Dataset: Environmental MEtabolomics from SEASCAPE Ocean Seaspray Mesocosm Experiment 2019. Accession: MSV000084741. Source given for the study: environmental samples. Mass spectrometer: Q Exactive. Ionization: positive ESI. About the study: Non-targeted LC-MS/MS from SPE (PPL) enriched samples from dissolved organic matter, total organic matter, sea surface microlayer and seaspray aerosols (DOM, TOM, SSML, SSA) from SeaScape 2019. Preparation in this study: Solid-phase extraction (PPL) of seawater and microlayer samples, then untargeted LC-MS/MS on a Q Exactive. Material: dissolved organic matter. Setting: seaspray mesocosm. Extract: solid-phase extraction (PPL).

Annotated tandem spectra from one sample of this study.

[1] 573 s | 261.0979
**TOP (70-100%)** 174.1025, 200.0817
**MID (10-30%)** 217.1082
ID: C12H13N4O3+; most likely C12H12N4O3 as [M+H]+. No structure assigned.
Peak formulas, by exact mass: 217.1082 C11H13N4O+ (loss of CO2) | 200.0817 C11H10N3O+ (loss of CH3NO2) | 174.1025 C10H12N3+ (loss of C2HNO3)

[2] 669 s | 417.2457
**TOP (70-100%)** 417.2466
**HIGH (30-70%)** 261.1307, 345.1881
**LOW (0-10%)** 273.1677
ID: C19H38NaO8+; most likely C19H38O8 as [M+Na]+. No structure assigned.
Peak formulas, by exact mass: 417.2466 C19H38NaO8+ precursor | 345.1881 C15H30NaO7+ (loss of C4H8O) | 273.1677 C12H26NaO5+ (loss of C7H12O3) | 261.1307 C10H22NaO6+ (loss of C9H16O2)

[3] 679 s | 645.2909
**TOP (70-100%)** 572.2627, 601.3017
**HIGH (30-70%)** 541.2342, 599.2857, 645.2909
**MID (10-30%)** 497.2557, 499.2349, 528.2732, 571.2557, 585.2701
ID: C35H41N4O8+; most likely C35H40N4O8 as [M+H]+. No structure assigned.
Peak formulas, by exact mass: 645.2909 C35H41N4O8+ precursor | 601.3017 C34H41N4O6+ (loss of CO2) | 599.2857 C34H39N4O6+ (loss of CH2O2) | 585.2701 C33H37N4O6+ (loss of C2H4O2) | 572.2627 C34H38NO7+ (loss of CH3N3O) | 541.2342 C32H33N2O6+ (loss of C3H8N2O2) | 528.2732 C33H38NO5+ (loss of C2H3N3O3) | 497.2557 C32H35NO4+•

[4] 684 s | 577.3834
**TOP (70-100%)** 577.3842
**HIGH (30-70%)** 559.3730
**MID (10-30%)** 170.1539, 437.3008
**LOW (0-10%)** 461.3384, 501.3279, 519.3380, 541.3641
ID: Tentative composition C32H53N2O7+.
Peak formulas, by exact mass: 577.3842 C32H53N2O7+ precursor | 559.3730 C32H51N2O6+ (loss of H2O) | 541.3641 C32H49N2O5+ (loss of 2 H2O) | 437.3008 C24H41N2O5+ (loss of C8H12O2) | 170.1539 C10H20NO+

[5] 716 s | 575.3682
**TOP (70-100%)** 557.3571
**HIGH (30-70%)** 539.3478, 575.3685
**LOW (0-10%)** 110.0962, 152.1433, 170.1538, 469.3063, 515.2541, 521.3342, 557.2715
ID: Tentative composition C32H51N2O7+.
Peak formulas, by exact mass: 575.3685 C32H51N2O7+ precursor | 557.3571 C32H49N2O6+ (loss of H2O) | 539.3478 C32H47N2O5+ (loss of 2 H2O) | 469.3063 C28H41N2O4+ (loss of C4H10O3) | 170.1538 C10H20NO+ | 152.1433 C10H18N+ | 110.0962 C7H12N+

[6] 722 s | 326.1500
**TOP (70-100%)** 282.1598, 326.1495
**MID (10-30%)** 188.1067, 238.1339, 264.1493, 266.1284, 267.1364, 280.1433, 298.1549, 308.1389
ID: C18H20N3O3+; most likely C18H19N3O3 as [M+H]+. No structure assigned.
Peak formulas, by exact mass: 326.1495 C18H20N3O3+ precursor | 308.1389 C18H18N3O2+ (loss of H2O) | 298.1549 C17H20N3O2+ (loss of CO) | 282.1598 C17H20N3O+ (loss of CO2) | 280.1433 C17H18N3O+ (loss of CH2O2) | 267.1364 C16H17N3O+• | 266.1284 C16H16N3O+ (loss of C2H4O2) | 264.1493 C17H18N3+ (loss of CH2O3) | 238.1339 C15H16N3+ (loss of C3H4O3) | 188.1067 C12H14NO+ (loss of C6H6N2O2)

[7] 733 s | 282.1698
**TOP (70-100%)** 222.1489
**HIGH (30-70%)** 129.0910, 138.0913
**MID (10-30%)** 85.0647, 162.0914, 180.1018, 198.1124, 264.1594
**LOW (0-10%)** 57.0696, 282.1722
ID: C15H24NO4+; most likely C15H23NO4 as [M+H]+. No structure assigned.
Peak formulas, by exact mass: 282.1722 C15H24NO4+ precursor | 264.1594 C15H22NO3+ (loss of H2O) | 222.1489 C13H20NO2+ (loss of C2H4O2) | 198.1124 C10H16NO3+ (loss of C5H8O) | 180.1018 C10H14NO2+ (loss of C5H10O2) | 162.0914 C10H12NO+ (loss of C5H12O3) | 138.0913 C8H12NO+ (loss of C7H12O3) | 129.0910 C7H13O2+ (loss of C8H11NO2) | 85.0647 C5H9O+ (loss of C10H15NO3) | 57.0696 C4H9+

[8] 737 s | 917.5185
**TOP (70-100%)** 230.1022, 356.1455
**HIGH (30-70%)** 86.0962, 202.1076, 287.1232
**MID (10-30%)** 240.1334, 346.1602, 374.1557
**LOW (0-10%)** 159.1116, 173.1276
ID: Unassigned.

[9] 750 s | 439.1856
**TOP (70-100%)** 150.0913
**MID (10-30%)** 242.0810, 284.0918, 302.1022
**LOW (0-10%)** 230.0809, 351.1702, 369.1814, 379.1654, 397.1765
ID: Ion formula C24H27N2O6+; adduct and structure open.
Peak formulas, by exact mass: 397.1765 C22H25N2O5+ (loss of C2H2O) | 379.1654 C22H23N2O4+ (loss of C2H4O2) | 369.1814 C21H25N2O4+ (loss of C3H2O2) | 351.1702 C21H23N2O3+ (loss of C3H4O3) | 302.1022 C16H16NO5+ (loss of C8H11NO) | 284.0918 C16H14NO4+ (loss of C8H13NO2) | 242.0810 C14H12NO3+ (loss of C10H15NO3) | 230.0809 C13H12NO3+ | 150.0913 C9H12NO+

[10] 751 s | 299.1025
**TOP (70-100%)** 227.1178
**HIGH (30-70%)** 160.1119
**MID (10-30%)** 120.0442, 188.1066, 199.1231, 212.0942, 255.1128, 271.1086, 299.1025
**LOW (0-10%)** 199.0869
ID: Tentative composition C16H15N2O4+.
Peak formulas, by exact mass: 299.1025 C16H15N2O4+ precursor | 255.1128 C15H15N2O2+ (loss of CO2) | 227.1178 C14H15N2O+ (loss of C2O3) | 212.0942 C13H12N2O+• | 199.1231 C13H15N2+ (loss of C3O4) | 199.0869 C12H11N2O+ (loss of C4H4O3) | 120.0442 C7H6NO+ (loss of C9H9NO3)

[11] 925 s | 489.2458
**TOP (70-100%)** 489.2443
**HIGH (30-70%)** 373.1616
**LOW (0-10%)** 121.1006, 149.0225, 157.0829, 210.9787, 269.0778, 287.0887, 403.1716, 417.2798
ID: C25H38NaO8+; most likely C25H38O8 as [M+Na]+. No structure assigned.
Peak formulas, by exact mass: 489.2443 C25H38NaO8+ precursor | 403.1716 C20H28NaO7+ (loss of C5H10O) | 373.1616 C19H26NaO6+ (loss of C6H12O2) | 287.0887 C14H16NaO5+ | 269.0778 C14H14NaO4+ | 157.0829 C6H14NaO3+ | 149.0225 C8H5O3+ | 121.1006 C9H13+

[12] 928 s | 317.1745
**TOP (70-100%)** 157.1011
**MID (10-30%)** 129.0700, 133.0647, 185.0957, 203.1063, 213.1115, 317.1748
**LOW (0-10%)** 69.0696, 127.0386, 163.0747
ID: Ion formula C19H25O4+; adduct and structure open.
Peak formulas, by exact mass: 317.1748 C19H25O4+ precursor | 213.1115 C11H17O4+ (loss of C8H8) | 203.1063 C13H15O2+ (loss of C6H10O2) | 185.0957 C13H13O+ (loss of C6H12O3) | 163.0747 C10H11O2+ (loss of C9H14O2) | 157.1011 C12H13+ (loss of C7H12O4) | 133.0647 C9H9O+ (loss of C10H16O3) | 129.0700 C10H9+ (loss of C9H16O4) | 127.0386 C6H7O3+ (loss of C13H18O) | 69.0696 C5H9+

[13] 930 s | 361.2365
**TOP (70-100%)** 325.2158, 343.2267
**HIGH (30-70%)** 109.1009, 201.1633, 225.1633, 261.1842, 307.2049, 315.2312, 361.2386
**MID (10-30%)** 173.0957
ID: Ion formula C22H33O4+; adduct and structure open.
Peak formulas, by exact mass: 361.2386 C22H33O4+ precursor | 343.2267 C22H31O3+ (loss of H2O) | 325.2158 C22H29O2+ (loss of 2 H2O) | 315.2312 C21H31O2+ (loss of CH2O2) | 307.2049 C22H27O+ (loss of 3 H2O) | 261.1842 C17H25O2+ (loss of C5H8O2) | 225.1633 C17H21+ (loss of C5H12O4) | 201.1633 C15H21+ (loss of C7H12O4) | 173.0957 C12H13O+ (loss of C10H20O3) | 109.1009 C8H13+

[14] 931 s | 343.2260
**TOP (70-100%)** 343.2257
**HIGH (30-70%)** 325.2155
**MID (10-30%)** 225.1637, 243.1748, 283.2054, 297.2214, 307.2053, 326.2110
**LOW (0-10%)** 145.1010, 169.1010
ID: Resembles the [M+H-H2O]+ spectrum of a known compound (CC(CCC(=O)O)C1CCC2C3CC(=O)C4CC(O)CCC4(C)C3CCC12C, m/z 373.2737); the precursor differs by -C2H6. (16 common, 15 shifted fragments) Ion formula C22H31O3+. Treat the relationship as a lead only. Co-elutes with 13, which gives this ion as a fragment: possibly formed in the source.
Peak formulas, by exact mass: 343.2257 C22H31O3+ precursor | 325.2155 C22H29O2+ (loss of H2O) | 307.2053 C22H27O+ (loss of 2 H2O) | 243.1748 C17H23O+ (loss of C5H8O2) | 225.1637 C17H21+ (loss of C5H10O3) | 169.1010 C13H13+ (loss of C9H18O3) | 145.1010 C11H13+ (loss of C11H18O3)

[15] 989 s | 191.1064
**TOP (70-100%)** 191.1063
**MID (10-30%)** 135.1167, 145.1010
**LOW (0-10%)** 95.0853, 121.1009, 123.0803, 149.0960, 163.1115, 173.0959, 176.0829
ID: C12H15O2+; most likely C12H14O2 as [M+H]+. No structure assigned.
Peak formulas, by exact mass: 191.1063 C12H15O2+ precursor | 176.0829 C11H12O2+• | 173.0959 C12H13O+ (loss of H2O) | 163.1115 C11H15O+ (loss of CO) | 149.0960 C10H13O+ (loss of C2H2O) | 145.1010 C11H13+ (loss of CH2O2) | 135.1167 C10H15+ (loss of C2O2) | 123.0803 C8H11O+ (loss of C4H4O) | 121.1009 C9H13+ (loss of C3H2O2) | 95.0853 C7H11+ (loss of C5H4O2)

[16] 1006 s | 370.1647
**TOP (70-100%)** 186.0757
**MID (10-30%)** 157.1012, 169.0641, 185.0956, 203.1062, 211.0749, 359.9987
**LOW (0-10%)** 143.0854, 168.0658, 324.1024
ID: Tentative composition C21H24NO5+.
Peak formulas, by exact mass: 211.0749 C14H11O2+ (loss of C7H13NO3) | 203.1062 C13H15O2+ (loss of C8H9NO3) | 186.0757 C8H12NO4+ (loss of C13H12O) | 185.0956 C13H13O+ (loss of C8H11NO4) | 169.0641 C12H9O+ | 168.0658 C8H10NO3+ | 157.1012 C12H13+ | 143.0854 C11H11+

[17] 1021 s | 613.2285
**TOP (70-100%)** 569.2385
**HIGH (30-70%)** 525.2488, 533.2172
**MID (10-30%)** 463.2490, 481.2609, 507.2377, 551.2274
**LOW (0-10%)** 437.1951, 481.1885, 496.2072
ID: No annotation.

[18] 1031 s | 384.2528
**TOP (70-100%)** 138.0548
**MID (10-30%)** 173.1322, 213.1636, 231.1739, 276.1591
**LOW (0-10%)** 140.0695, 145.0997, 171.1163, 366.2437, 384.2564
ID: Ion formula C24H34NO3+; adduct and structure open.
Peak formulas, by exact mass: 384.2564 C24H34NO3+ precursor | 276.1591 C16H22NO3+ (loss of C8H12) | 231.1739 C16H23O+ (loss of C8H11NO2) | 213.1636 C16H21+ (loss of C8H13NO3) | 173.1322 C13H17+ | 171.1163 C13H15+ | 140.0695 C7H10NO2+ | 138.0548 C7H8NO2+

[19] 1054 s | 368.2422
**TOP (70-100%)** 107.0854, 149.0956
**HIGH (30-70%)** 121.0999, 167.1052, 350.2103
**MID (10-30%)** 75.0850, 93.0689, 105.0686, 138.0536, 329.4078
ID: Ion formula C20H34NO5+; adduct and structure open.
Peak formulas, by exact mass: 149.0956 C10H13O+ | 107.0854 C8H11+ | 93.0689 C7H9+

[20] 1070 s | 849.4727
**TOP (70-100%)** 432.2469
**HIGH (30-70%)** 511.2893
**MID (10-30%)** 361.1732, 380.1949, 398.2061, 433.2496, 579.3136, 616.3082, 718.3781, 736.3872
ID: Unknown.

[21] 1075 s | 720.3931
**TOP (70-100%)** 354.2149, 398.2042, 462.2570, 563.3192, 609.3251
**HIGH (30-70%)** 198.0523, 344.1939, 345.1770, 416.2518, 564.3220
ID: C37H55N5NaO8+; most likely C37H55N5O8 as [M+Na]+. No structure assigned.
Peak formulas, by exact mass: 563.3192 C30H44N4NaO5+ (loss of C7H11NO3) | 462.2570 C22H37N3NaO6+ | 416.2518 C21H35N3NaO4+ | 398.2042 C20H29N3NaO4+ | 354.2149 C19H29N3NaO2+ | 344.1939 C17H27N3NaO3+ | 198.0523 C10H9NNaO2+

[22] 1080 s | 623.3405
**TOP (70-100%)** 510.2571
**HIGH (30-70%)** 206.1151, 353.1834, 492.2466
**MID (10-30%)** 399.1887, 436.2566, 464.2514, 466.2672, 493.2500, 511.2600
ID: C32H48N4NaO7+; most likely C32H48N4O7 as [M+Na]+. No structure assigned.
Peak formulas, by exact mass: 492.2466 C26H35N3NaO5+ (loss of C6H13NO2) | 466.2672 C25H37N3NaO4+ (loss of C7H11NO3) | 464.2514 C25H35N3NaO4+ (loss of C7H13NO3) | 436.2566 C24H35N3NaO3+ (loss of C8H13NO4) | 399.1887 C20H28N2NaO5+ | 353.1834 C19H26N2NaO3+ | 206.1151 C10H17NNaO2+

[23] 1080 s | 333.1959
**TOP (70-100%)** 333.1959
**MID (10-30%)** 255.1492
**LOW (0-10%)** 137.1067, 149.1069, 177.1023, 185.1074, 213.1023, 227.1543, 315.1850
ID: C22H25N2O+; most likely C22H24N2O as [M+H]+. No structure assigned.
Chance of each structure for C22H24N2O [M+H]+: CCCCc1nc(Cc2ccccc2)c(=O)[nH]c1Cc1ccccc1 (in silico) (11%) | none of these (89%)
Peak formulas, by exact mass: 333.1959 C22H25N2O+ precursor | 315.1850 C22H23N2+ (loss of H2O) | 255.1492 C16H19N2O+ (loss of C6H6) | 227.1543 C15H19N2+ (loss of C7H6O) | 213.1023 C13H13N2O+ (loss of C9H12) | 185.1074 C12H13N2+ (loss of C10H12O) | 177.1023 C10H13N2O+ (loss of C12H12) | 149.1069 C9H13N2+ (loss of C13H12O) | 137.1067 C8H13N2+ (loss of C14H12O)

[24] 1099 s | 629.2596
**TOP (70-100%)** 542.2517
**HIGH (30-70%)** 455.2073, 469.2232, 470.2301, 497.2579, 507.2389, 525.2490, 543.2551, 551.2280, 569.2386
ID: No annotation.

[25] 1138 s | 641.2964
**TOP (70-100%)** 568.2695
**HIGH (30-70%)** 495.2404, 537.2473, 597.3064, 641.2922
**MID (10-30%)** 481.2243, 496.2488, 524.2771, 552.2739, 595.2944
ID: C36H41N4O7+; most likely C36H40N4O7 as [M+H]+. No structure assigned. Class: Tetrapyrroles and derivatives.
Chance of each structure for C36H40N4O7 [M+H]+: CCC1c2cc3[nH]c4c(c3C)C(=O)C(O)(C(=O)OC)c4c3nc(cc4[nH]c(cc(n2)C1C)c(C(C)=O)c4C)C(C)C3CCC(=O)OC (4%) | CCC1=C(C)C2=CC3=NC(=C(C)C3=CO)C=C3NC(=C(CC(=O)OC)C4=NC(=CC1=N2)C(C)=C4C(=O)OC)C(CCC(=O)OC)C3C (3%) | CCC1=C(C)C2=NC1=CC1=NC(=C(CC(=O)OC)C3=NC(=CC4=NC(=C2)C(C(C)O)=C4C)C(C)C3CCC(=O)OC)C(C(=O)O)=C1C (in silico) (3%) | none of these (90%)
Peak formulas, by exact mass: 641.2922 C36H41N4O7+ precursor | 597.3064 C35H41N4O5+ (loss of CO2) | 568.2695 C35H38NO6+ (loss of CH3N3O) | 552.2739 C35H38NO5+ (loss of CH3N3O2) | 537.2473 C32H33N4O4+ (loss of C4H8O3) | 496.2488 C32H34NO4+ (loss of C4H7N3O3) | 495.2404 C35H31N2O+ (loss of CH10N2O6)

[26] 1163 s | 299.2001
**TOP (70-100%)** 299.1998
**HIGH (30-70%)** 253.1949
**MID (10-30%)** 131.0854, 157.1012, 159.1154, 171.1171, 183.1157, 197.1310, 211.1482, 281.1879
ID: Ion formula C20H27O2+; adduct and structure open.
Chance of each structure for C20H28O3 [M+H-H2O]+: CC(C)(O)c1ccc2c(c1)CCC1C(C)(C(=O)O)CCCC21C (10%) | CC(C)c1ccc2c(c1)C(O)CC1C(C)(C(=O)O)CCCC21C (3%) | none of these (87%)
Peak formulas, by exact mass: 299.1998 C20H27O2+ precursor | 253.1949 C19H25+ (loss of CH2O2) | 211.1482 C16H19+ (loss of C4H8O2) | 183.1157 C14H15+ (loss of C6H12O2) | 171.1171 C13H15+ (loss of C7H12O2) | 157.1012 C12H13+ (loss of C8H14O2) | 131.0854 C10H11+ (loss of C10H16O2)

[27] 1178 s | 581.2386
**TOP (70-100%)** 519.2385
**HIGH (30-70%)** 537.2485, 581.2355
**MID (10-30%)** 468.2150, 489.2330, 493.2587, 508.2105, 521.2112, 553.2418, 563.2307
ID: Level 4: C26H29FN10O5 | [M+H]+.
Peak formulas, by exact mass: 581.2355 C26H30FN10O5+ precursor | 553.2418 C25H30FN10O4+ (loss of CO) | 537.2485 C25H30FN10O3+ (loss of CO2) | 521.2112 C24H27N9O5+• | 519.2385 C25H28FN10O2+ (loss of CH2O3) | 508.2105 C25H27FN7O4+ (loss of CH3N3O) | 493.2587 C24H30FN10O+ (loss of C2O4) | 489.2330 C25H29N8O3+ (loss of CHFN2O2) | 468.2150 C23H27FN7O3+ (loss of C3H3N3O2)

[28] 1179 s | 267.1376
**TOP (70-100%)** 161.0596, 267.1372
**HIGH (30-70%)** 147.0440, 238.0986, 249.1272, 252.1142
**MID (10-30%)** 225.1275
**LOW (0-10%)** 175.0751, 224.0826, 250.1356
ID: Ion formula C18H19O2+; adduct and structure open.
Peak formulas, by exact mass: 267.1372 C18H19O2+ precursor | 252.1142 C17H16O2+• | 249.1272 C18H17O+ (loss of H2O) | 238.0986 C16H14O2+• | 225.1275 C16H17O+ (loss of C2H2O) | 175.0751 C11H11O2+ (loss of C7H8) | 161.0596 C10H9O2+ (loss of C8H10) | 147.0440 C9H7O2+ (loss of C9H12)

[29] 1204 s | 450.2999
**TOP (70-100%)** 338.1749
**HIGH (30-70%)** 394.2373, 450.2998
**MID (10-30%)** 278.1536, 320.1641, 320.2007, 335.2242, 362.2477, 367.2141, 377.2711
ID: C29H40NO3+; most likely C29H39NO3 as [M+H]+. No structure assigned.
Peak formulas, by exact mass: 450.2998 C29H40NO3+ precursor | 394.2373 C25H32NO3+ (loss of C4H8) | 377.2711 C26H35NO+• | 367.2141 C23H29NO3+• | 362.2477 C25H32NO+ (loss of C4H8O2) | 338.1749 C21H24NO3+ (loss of C8H16) | 335.2242 C23H29NO+• | 320.2007 C22H26NO+ (loss of C7H14O2) | 320.1641 C21H22NO2+ (loss of C8H18O) | 278.1536 C19H20NO+ (loss of C10H20O2)

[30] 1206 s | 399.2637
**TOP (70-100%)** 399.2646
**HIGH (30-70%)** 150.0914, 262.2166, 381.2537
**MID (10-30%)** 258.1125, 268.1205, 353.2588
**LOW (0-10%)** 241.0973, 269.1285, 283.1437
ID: C24H35N2O3+; most likely C24H34N2O3 as [M+H]+. No structure assigned.
Peak formulas, by exact mass: 399.2646 C24H35N2O3+ precursor | 381.2537 C24H33N2O2+ (loss of H2O) | 353.2588 C23H33N2O+ (loss of CH2O2) | 283.1437 C17H19N2O2+ (loss of C7H16O) | 269.1285 C16H17N2O2+ (loss of C8H18O) | 268.1205 C16H16N2O2+• | 262.2166 C17H28NO+ (loss of C7H7NO2) | 258.1125 C15H16NO3+ (loss of C9H19N) | 241.0973 C14H13N2O2+ (loss of C10H22O) | 150.0914 C9H12NO+

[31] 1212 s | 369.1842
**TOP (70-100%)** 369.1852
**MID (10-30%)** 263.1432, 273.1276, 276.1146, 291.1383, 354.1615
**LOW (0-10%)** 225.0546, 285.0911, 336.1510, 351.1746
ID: Tentative composition C26H25O2+.
Peak formulas, by exact mass: 369.1852 C26H25O2+ precursor | 354.1615 C25H22O2+• | 351.1746 C26H23O+ (loss of H2O) | 336.1510 C25H20O+• | 291.1383 C20H19O2+ (loss of C6H6) | 285.0911 C20H13O2+ (loss of C6H12) | 276.1146 C19H16O2+• | 273.1276 C20H17O+ (loss of C6H8O) | 263.1432 C19H19O+ (loss of C7H6O)

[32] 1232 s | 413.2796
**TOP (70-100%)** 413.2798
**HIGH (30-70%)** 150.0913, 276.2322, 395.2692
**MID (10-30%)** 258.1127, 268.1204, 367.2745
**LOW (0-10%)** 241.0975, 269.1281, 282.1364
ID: C25H37N2O3+; most likely C25H36N2O3 as [M+H]+. No structure assigned.
Peak formulas, by exact mass: 413.2798 C25H37N2O3+ precursor | 395.2692 C25H35N2O2+ (loss of H2O) | 367.2745 C24H35N2O+ (loss of CH2O2) | 282.1364 C17H18N2O2+• | 276.2322 C18H30NO+ (loss of C7H7NO2) | 269.1281 C16H17N2O2+ (loss of C9H20O) | 268.1204 C16H16N2O2+• | 258.1127 C15H16NO3+ (loss of C10H21N) | 241.0975 C14H13N2O2+ (loss of C11H24O) | 150.0913 C9H12NO+

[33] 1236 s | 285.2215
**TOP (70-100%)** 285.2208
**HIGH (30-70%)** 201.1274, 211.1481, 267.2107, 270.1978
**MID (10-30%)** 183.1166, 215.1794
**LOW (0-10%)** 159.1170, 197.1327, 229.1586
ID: Ion formula C20H29O+; adduct and structure open.
Peak formulas, by exact mass: 285.2208 C20H29O+ precursor | 270.1978 C19H26O+• | 267.2107 C20H27+ (loss of H2O) | 229.1586 C16H21O+ (loss of C4H8) | 215.1794 C16H23+ (loss of C4H6O) | 211.1481 C16H19+ (loss of C4H10O) | 201.1274 C14H17O+ (loss of C6H12) | 197.1327 C15H17+ (loss of C5H12O) | 183.1166 C14H15+ (loss of C6H14O) | 159.1170 C12H15+ (loss of C8H14O)

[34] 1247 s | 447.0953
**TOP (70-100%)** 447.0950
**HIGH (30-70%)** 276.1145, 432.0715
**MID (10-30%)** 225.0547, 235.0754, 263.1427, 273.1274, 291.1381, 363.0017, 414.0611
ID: C26H24BrO2+; most likely C26H23BrO2 as [M+H]+. No structure assigned.
Peak formulas, by exact mass: 447.0950 C26H24BrO2+ precursor | 432.0715 C25H21BrO2+• | 414.0611 C25H19BrO+• | 363.0017 C20H12BrO2+ (loss of C6H12) | 291.1381 C20H19O2+ (loss of C6H5Br) | 276.1145 C19H16O2+• | 273.1274 C20H17O+ (loss of C6H7BrO) | 263.1427 C19H19O+ (loss of C7H5BrO) | 235.0754 C16H11O2+
